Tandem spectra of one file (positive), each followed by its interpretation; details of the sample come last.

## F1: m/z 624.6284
[{57.070, 100} = C4H9+|{58.029, 11} = C2H4NO+|{67.055, 13}|{70.066, 40} = C4H8N+|{71.062, 7}|{71.086, 13} = C5H11+|{79.053, 6}|{81.069, 6} = C6H9+|{88.074, 24}|{89.079, 6}|{90.090, 20} = C4H12NO+|{93.068, 11}|{96.080, 15} = C6H10N+|{102.091, 22} = C5H12NO+|{177.091, 10}|{311.293, 38} = C20H39O2+|{340.358, 54} = C22H46NO+|{341.362, 9}]
Result: Composition C40H82NO3+; not identified further. Likely class: Fatty Acyls. (p = 0.99). tR 11.0 min.
Structure candidates for C40H81NO3 [M+H]+, most likely first: 2-[2-hydroxyethyl(octadecyl)amino]ethyl octadecanoate, CCCCCCCCCCCCCCCCCCN(CCO)CCOC(=O)CCCCCCCCCCCCCCCCC: 0.48; something else: 0.52

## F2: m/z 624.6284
[{57.070, 100} = C4H9+|{60.044, 24} = C2H6NO+|{67.055, 19} = C5H7+|{70.064, 38}|{71.085, 46} = C5H11+|{85.100, 15}|{88.076, 43} = C4H10NO+|{89.078, 14}|{92.058, 13}|{102.090, 55} = C5H12NO+|{158.104, 9}|{252.267, 9} = C17H34N+|{266.278, 11}|{311.294, 43} = C20H39O2+|{312.300, 17}|{340.356, 22} = C22H46NO+|{341.358, 10}|{359.372, 11}]
Result: Composition C40H82NO3+; not identified further. (p = 0.99). tR 11.1 min.
Structure candidates for C40H81NO3 [M+H]+, most likely first: 2-[2-hydroxyethyl(octadecyl)amino]ethyl octadecanoate, CCCCCCCCCCCCCCCCCCN(CCO)CCOC(=O)CCCCCCCCCCCCCCCCC: 0.48; something else: 0.52

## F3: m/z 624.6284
[{57.070, 78} = C4H9+|{58.072, 14}|{68.050, 16} = C4H6N+|{69.070, 39} = C5H9+|{70.064, 34} = C4H8N+|{71.086, 67} = C5H11+|{82.072, 19}|{85.100, 53} = C6H13+|{88.076, 100} = C4H10NO+|{94.074, 17}|{95.085, 26} = C7H11+|{97.102, 29} = C7H13+|{101.040, 19}|{164.142, 14}|{252.267, 25} = C17H34N+|{311.291, 67}|{312.295, 14}|{354.316, 17}]
Result: Composition C40H82NO3+; not identified further. Likely class: Fatty Acyls. (p = 0.99). tR 11.1 min.
Structure candidates for C40H81NO3 [M+H]+, most likely first: 2-[2-hydroxyethyl(octadecyl)amino]ethyl octadecanoate, CCCCCCCCCCCCCCCCCCN(CCO)CCOC(=O)CCCCCCCCCCCCCCCCC: 0.48; something else: 0.52

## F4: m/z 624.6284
[{57.071, 100} = C4H9+|{60.043, 20}|{69.070, 26} = C5H9+|{70.065, 28} = C4H8N+|{71.086, 55} = C5H11+|{73.027, 15}|{81.070, 14} = C6H9+|{83.083, 22}|{85.101, 40} = C6H13+|{88.076, 80} = C4H10NO+|{102.090, 48}|{109.101, 13} = C8H13+|{111.079, 13}|{188.074, 21}|{311.293, 53} = C20H39O2+|{340.353, 61}|{341.358, 28}|{358.360, 15}]
Result: Composition C40H82NO3+; not identified further. (p = 0.99). tR 11.1 min.
Structure candidates for C40H81NO3 [M+H]+, most likely first: 2-[2-hydroxyethyl(octadecyl)amino]ethyl octadecanoate, CCCCCCCCCCCCCCCCCCN(CCO)CCOC(=O)CCCCCCCCCCCCCCCCC: 0.48; something else: 0.52

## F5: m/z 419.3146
[{57.070, 45} = C4H9+|{71.085, 77} = C5H11+|{85.102, 25} = C6H13+|{120.081, 10}|{121.026, 2}|{123.116, 10}|{149.023, 100} = C8H5O3+|{150.025, 12}|{171.139, 1}|{269.137, 20}|{340.360, 8}]
Result: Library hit: Diisononyl phthalate; C26H42O4; [M+H]+; O(CCCCCCC(C)C)C(=O)c1ccccc1C(=O)OCCCCCCC(C)C. Isomers are not excluded. tR 11.3 min.

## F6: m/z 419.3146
[{57.070, 31} = C4H9+|{58.075, 8}|{71.085, 56} = C5H11+|{85.100, 11}|{97.097, 3}|{121.027, 11}|{149.023, 100} = C8H5O3+|{173.100, 2}|{262.082, 2}]
Result: Level 2: Diisononyl phthalate | C26H42O4 | [M+H]+ | CC(C)CCCCCCOC(=O)c1ccccc1C(=O)OCCCCCCC(C)C Stereochemistry is not determined. tR 11.3 min.

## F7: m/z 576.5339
[{57.070, 45} = C4H9+|{60.044, 61} = C2H6NO+|{81.068, 20}|{95.084, 27}|{108.081, 15} = C7H10N+|{123.116, 17}|{159.115, 18}|{179.179, 20} = C13H23+|{257.226, 44} = C19H29+|{274.252, 100} = C19H32N+|{275.236, 51} = C19H31O+|{276.239, 16}|{284.293, 45}|{285.297, 24}|{292.262, 38} = C19H34NO+|{380.354, 24} = C24H46NO2+|{558.524, 53} = C37H68NO2+ (loss of H2O)|{559.525, 18}]
Result: Best ion formula, uncertain: C37H70NO3+. (p = 0.81). tR 11.6 min.

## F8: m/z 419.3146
[{57.070, 100} = C4H9+|{59.049, 26}|{65.038, 30} = C5H5+|{71.086, 28} = C5H11+|{93.034, 21} = C6H5O+|{121.027, 11}|{121.064, 4}|{136.060, 3}|{149.022, 69}|{150.027, 12}|{226.052, 3}]
Result: Diisononyl phthalate, C26H42O4, [M+H]+, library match (level 2). SMILES CC(C)CCCCCCOC(=O)c1ccccc1C(=O)OCCCCCCC(C)C Isomers are not excluded. tR 11.6 min.

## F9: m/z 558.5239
[{60.044, 77} = C2H6NO+|{81.069, 54} = C6H9+|{95.084, 21}|{159.117, 17} = C12H15+|{173.132, 23} = C13H17+|{187.147, 15}|{233.224, 14}|{257.226, 62} = C19H29+|{258.228, 21}|{274.253, 55} = C19H32N+|{275.237, 64} = C19H31O+|{275.252, 40}|{292.262, 23} = C19H34NO+|{315.213, 15}|{380.349, 18}|{540.513, 41} = C37H66NO+ (loss of H2O)|{541.520, 15}|{558.521, 100} = C37H68NO2+ precursor]
Result: Best ion formula, uncertain: C37H68NO2+. (p = 0.88). tR 11.7 min.

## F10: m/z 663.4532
[{151.099, 2}|{327.076, 5}|{383.139, 5} = C22H24O4P+|{407.254, 1}|{439.202, 7} = C26H32O4P+|{440.210, 2}|{453.009, 2}|{495.265, 29} = C30H40O4P+|{496.268, 5}|{497.263, 2}|{551.327, 56} = C34H48O4P+|{552.331, 28}|{553.334, 2}|{561.352, 1}|{607.390, 98} = C38H56O4P+ (loss of C4H8)|{608.394, 56}|{609.393, 20}|{663.452, 100} = C42H64O4P+ precursor]
Result: [M+H]+ of Tris(2,4-di-tert-butylphenyl)phosphate (C42H63O4P); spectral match. CC(C)(C)c1ccc(OP(=O)(Oc2ccc(C(C)(C)C)cc2C(C)(C)C)Oc2ccc(C(C)(C)C)cc2C(C)(C)C)c(C(C)(C)C)c1. tR 11.8 min.

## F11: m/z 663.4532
[{55.054, 5} = C4H7+|{57.070, 100} = C4H9+|{58.073, 10}|{59.048, 3}|{82.066, 3}|{135.117, 6} = C10H15+|{147.114, 5}|{251.046, 15} = C12H12O4P+|{327.078, 86} = C18H16O4P+|{328.080, 25}|{329.081, 5}|{383.140, 68} = C22H24O4P+|{384.143, 18}|{385.148, 3}|{439.203, 36} = C26H32O4P+|{440.201, 7}|{495.265, 4}|{496.263, 5}]
Result: Likely formula C42H63O4P ([M+H]+, ion C42H64O4P+). Likely class: Organic phosphoric acids and derivatives. (p = 0.96). tR 11.9 min.
Structure candidates for C42H63O4P [M+H]+, most likely first: Tris(2,4-di-tert-butylphenyl)phosphate, CC(C)(C)c1ccc(OP(=O)(Oc2ccc(C(C)(C)C)cc2C(C)(C)C)Oc2ccc(C(C)(C)C)cc2C(C)(C)C)c(C(C)(C)C)c1: 0.47; tris[2-(2,4,4-trimethylpentan-2-yl)phenyl] phosphate, CC(C)(C)CC(C)(C)c1ccccc1OP(=O)(Oc1ccccc1C(C)(C)CC(C)(C)C)Oc1ccccc1C(C)(C)CC(C)(C)C: 0.05; something else: 0.48

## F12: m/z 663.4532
[{57.071, 100} = C4H9+|{58.074, 7}|{69.033, 7} = C4H5O+|{91.054, 14} = C7H7+|{147.116, 7} = C11H15+|{157.099, 5}|{236.095, 4}|{251.044, 16}|{307.110, 7} = C16H20O4P+|{327.076, 91} = C18H16O4P+|{328.080, 31}|{329.083, 7}|{383.139, 78} = C22H24O4P+|{384.144, 23}|{385.145, 7}|{439.203, 25} = C26H32O4P+|{440.206, 12}|{495.266, 4} = C30H40O4P+]
Result: Likely formula C42H63O4P ([M+H]+, ion C42H64O4P+). Likely class: Organic phosphoric acids and derivatives. (p = 0.95). tR 11.9 min.
Structure candidates for C42H63O4P [M+H]+, most likely first: Tris(2,4-di-tert-butylphenyl)phosphate, CC(C)(C)c1ccc(OP(=O)(Oc2ccc(C(C)(C)C)cc2C(C)(C)C)Oc2ccc(C(C)(C)C)cc2C(C)(C)C)c(C(C)(C)C)c1: 0.46; tris[2-(2,4,4-trimethylpentan-2-yl)phenyl] phosphate, CC(C)(C)CC(C)(C)c1ccccc1OP(=O)(Oc1ccccc1C(C)(C)CC(C)(C)C)Oc1ccccc1C(C)(C)CC(C)(C)C: 0.05; something else: 0.49

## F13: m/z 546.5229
[{71.086, 5} = C5H11+|{73.028, 5} = C3H5O2+|{77.037, 6}|{81.070, 6} = C6H9+|{82.065, 4} = C5H8N+|{245.225, 7} = C18H29+|{250.251, 9}|{261.142, 4}|{262.252, 100} = C18H32N+|{263.255, 42}|{276.267, 10} = C19H34N+|{280.261, 13}|{284.294, 8} = C18H38NO+|{285.295, 7}|{294.138, 5}|{517.516, 12}|{528.511, 15} = C36H66NO+ (loss of H2O)|{546.520, 27} = C36H68NO2+ precursor]
Result: Composition C36H68NO2+; not identified further. (p = 0.96). tR 12.0 min.

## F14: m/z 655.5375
[{55.054, 57} = C4H7+|{57.033, 16} = C3H5O+|{57.070, 69} = C4H9+|{69.069, 36} = C5H9+|{70.064, 10} = C4H8N+|{71.086, 100} = C5H11+|{81.070, 25} = C6H9+|{83.086, 25} = C6H11+|{85.101, 58} = C6H13+|{86.106, 17}|{98.025, 17}|{109.099, 39}|{147.114, 35}|{155.137, 18}|{236.241, 19}|{373.279, 78}|{374.286, 10}|{388.116, 12}]
Result: Composition C39H72N2NaO4+; not identified further. This ion alone may not settle the call. (p = 0.94). tR 12.2 min.

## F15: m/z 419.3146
[{57.069, 67}|{93.034, 54} = C6H5O+|{94.036, 39}|{121.027, 3}|{149.023, 100} = C8H5O3+|{155.084, 36}|{247.111, 5}|{391.221, 4}]
Result: Likely formula C26H42O4 ([M+H]+, ion C26H43O4+). Likely class: Benzene and substituted derivatives. (p = 0.95). tR 12.4 min.
Structure candidates for C26H42O4 [M+H]+, most likely first: Diisononyl phthalate, CC(C)CCCCCCOC(=O)c1ccccc1C(=O)OCCCCCCC(C)C: 0.26; Octyl decyl phthalate, CCCCCCCCCCOC(=O)c1ccccc1C(=O)OCCCCCCCC: 0.06; Bis(3,5,5-trimethylhexyl) phthalate, CC(CCOC(=O)c1ccccc1C(=O)OCCC(C)CC(C)(C)C)CC(C)(C)C: 0.04; Dinonyl phthalate, CCCCCCCCCOC(=O)c1ccccc1C(=O)OCCCCCCCCC: 0.04; something else: 0.60

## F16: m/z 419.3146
[{57.070, 100} = C4H9+|{65.038, 21} = C5H5+|{71.084, 54}|{91.093, 13}|{93.034, 47} = C6H5O+|{121.029, 43} = C7H5O2+|{149.024, 32} = C8H5O3+|{149.049, 2}|{326.142, 16}]
Result: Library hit: Diisononyl phthalate; C26H42O4; [M+H]+; CC(C)CCCCCCOC(=O)c1ccccc1C(=O)OCCCCCCC(C)C. A positional isomer or stereoisomer could give the same spectrum. tR 12.4 min.

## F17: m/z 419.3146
[{57.069, 72} = C4H9+|{71.085, 77} = C5H11+|{74.096, 9}|{85.101, 100} = C6H13+|{127.147, 6}|{149.024, 15} = C8H5O3+|{150.024, 25}|{189.132, 11}|{222.130, 25}|{376.170, 9}|{376.259, 19} = C23H36O4+•]
Result: Likely formula C26H42O4 ([M+H]+, ion C26H43O4+). (p = 0.95). tR 12.5 min.
Structure candidates for C26H42O4 [M+H]+, most likely first: Diisononyl phthalate, CC(C)CCCCCCOC(=O)c1ccccc1C(=O)OCCCCCCC(C)C: 0.30; Maxacalcitol, C=C1C(=CC=C2CCCC3(C)C2CCC3C(C)OCCC(C)(C)O)CC(O)CC1O: 0.23; Bis(3,5,5-trimethylhexyl) phthalate, CC(CCOC(=O)c1ccccc1C(=O)OCCC(C)CC(C)(C)C)CC(C)(C)C: 0.09; Dinonyl phthalate, CCCCCCCCCOC(=O)c1ccccc1C(=O)OCCCCCCCCC: 0.07; CC(C)CCCCCCCOC(=O)c1ccccc1C(=O)OCCCCCC(C)C: 0.04; something else: 0.27

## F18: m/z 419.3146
[{55.054, 32}|{57.034, 34}|{57.070, 39} = C4H9+|{65.039, 37} = C5H5+|{67.055, 23}|{71.086, 59} = C5H11+|{93.033, 20} = C6H5O+|{121.027, 69}|{149.023, 100} = C8H5O3+|{275.175, 4}]
Result: Level 2: Diisononyl phthalate | C26H42O4 | [M+H]+ | CC(C)CCCCCCOC(=O)c1ccccc1C(=O)OCCCCCCC(C)C A positional isomer or stereoisomer could give the same spectrum. tR 12.6 min.

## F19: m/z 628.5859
[{60.043, 28}|{95.086, 5} = C7H11+|{252.267, 14} = C17H34N+|{265.258, 10}|{282.275, 25}|{286.276, 25}|{287.276, 3}|{373.306, 14}|{396.338, 6}|{425.287, 9}|{519.003, 1}|{575.561, 2}|{592.564, 22} = C38H74NO3+ (loss of 2 H2O)|{610.574, 100} = C38H76NO4+ (loss of H2O)|{611.582, 30}|{612.587, 8}|{628.590, 36} = C38H78NO5+ precursor]
Result: Likely formula C38H77NO5 ([M+H]+, ion C38H78NO5+). (p = 0.94). tR 12.7 min.

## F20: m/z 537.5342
[{57.071, 12} = C4H9+|{61.077, 13} = C2H9N2+|{62.079, 2}|{71.085, 13} = C5H11+|{85.100, 7}|{147.062, 2}|{195.980, 1}|{228.172, 4}|{229.798, 2}|{254.243, 8}|{281.294, 9} = C18H37N2+|{282.279, 100} = C18H36NO+|{283.284, 12}|{283.695, 2}|{284.238, 2}|{309.323, 2}|{310.309, 4}]
Result: Likely formula C34H68N2O2 ([M+H]+, ion C34H69N2O2+). (p = 0.97). tR 12.8 min.
Structure candidates for C34H68N2O2 [M+H]+, most likely first: N-[2-(hexadecanoylamino)ethyl]hexadecanamide, CCCCCCCCCCCCCCCC(=O)NCCNC(=O)CCCCCCCCCCCCCCC: 0.50; something else: 0.50

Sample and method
Organism or sample type: Tunicata
Acquired on: 6545 Q-TOF LC/MS
Preparation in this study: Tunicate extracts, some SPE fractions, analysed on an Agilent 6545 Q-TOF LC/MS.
Study design: Tunicates (mainly Didemnum and Lissoclinum) were collected in 2018 and extracted for LC-MS/MS natural product profiling. The runs are specimen extracts, fractions and blanks.
Run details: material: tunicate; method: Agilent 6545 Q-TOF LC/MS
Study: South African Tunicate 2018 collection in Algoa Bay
